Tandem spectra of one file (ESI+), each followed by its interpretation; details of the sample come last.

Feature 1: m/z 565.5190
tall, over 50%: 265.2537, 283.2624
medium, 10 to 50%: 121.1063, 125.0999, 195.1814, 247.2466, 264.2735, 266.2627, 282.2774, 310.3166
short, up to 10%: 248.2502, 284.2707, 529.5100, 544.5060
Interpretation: The ion is C36H69O4+. Retention 563 s.
Annotated peaks: m/z 265.2537 C18H33O+; m/z 283.2624 C18H35O2+

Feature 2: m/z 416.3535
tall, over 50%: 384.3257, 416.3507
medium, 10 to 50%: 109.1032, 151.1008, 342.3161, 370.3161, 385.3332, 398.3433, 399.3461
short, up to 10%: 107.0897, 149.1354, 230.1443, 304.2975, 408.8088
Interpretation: The ion is C27H46NO2+. Retention 479 s.
Candidates for C27H45NO2 [M+H]+, with the chance of each: Teinemine, CC1CCC(C(C)C2C(O)CC3C4CC=C5CC(O)CCC5(C)C4CCC32C)NC1 (10%); CC(C)CCCC(C)C1CCC2C3CCC4CC(=NO)C5OC5C4(C)C3CCC12C (9%); CC(C)CCCC(C)C1CCC2C3CC(=NO)C4=CC(O)CCC4(C)C3CCC12C (5%); none of these (76%)
Annotated peaks: m/z 304.2975 C21H38N+; m/z 342.3161 C24H40N+ (loss of C3H6O2); m/z 384.3257 C26H42NO+ (loss of CH4O); m/z 398.3433 C27H44NO+ (loss of H2O); m/z 416.3507 precursor

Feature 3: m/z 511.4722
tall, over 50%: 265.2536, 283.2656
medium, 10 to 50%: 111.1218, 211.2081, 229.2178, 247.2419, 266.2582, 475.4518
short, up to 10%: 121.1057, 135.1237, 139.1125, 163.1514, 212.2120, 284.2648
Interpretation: The ion is C32H63O4+. Class: Fatty Acyls. Retention 598 s.
Annotated peaks: m/z 139.1125 C9H15O+; m/z 229.2178 C14H29O2+; m/z 247.2419 C18H31+; m/z 265.2536 C18H33O+; m/z 283.2656 C18H35O2+; m/z 475.4518 C32H59O2+ (loss of 2 H2O)

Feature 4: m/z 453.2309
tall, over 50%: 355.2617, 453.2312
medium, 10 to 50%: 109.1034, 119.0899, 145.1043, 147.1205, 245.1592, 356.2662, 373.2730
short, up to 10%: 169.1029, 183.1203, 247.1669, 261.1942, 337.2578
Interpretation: The ion is C24H37O6S+. Another ion of the same compound would help confirm this. Retention 226 s.
Annotated peaks: m/z 119.0899 C6H15S+; m/z 145.1043 C8H17S+; m/z 147.1205 C8H19S+; m/z 183.1203 C11H19S+; m/z 245.1592 C13H25O2S+; m/z 337.2578 C21H37OS+; m/z 355.2617 C24H35O2+ (loss of H2O4S); m/z 373.2730 C24H37O3+ (loss of SO3); m/z 453.2312 precursor

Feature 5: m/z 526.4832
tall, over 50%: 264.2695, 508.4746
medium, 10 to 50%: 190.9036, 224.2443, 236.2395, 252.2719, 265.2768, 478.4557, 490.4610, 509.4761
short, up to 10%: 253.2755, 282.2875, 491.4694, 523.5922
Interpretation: The ion is C32H64NO4+. Retention 532 s.
Annotated peaks: m/z 236.2395 C16H30N+; m/z 264.2695 C18H34N+; m/z 490.4610 C32H60NO2+ (loss of 2 H2O); m/z 508.4746 C32H62NO3+ (loss of H2O)

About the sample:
Source: Homo sapiens
Mass spectrometer: impact
Run details: material: feces; time: day 18; method: C18 reverse phase, ESI positive, Maxis Impact HD; extract: ethanol-water (9:1); clinical group: healthy
Dataset: Malawi Legume Study
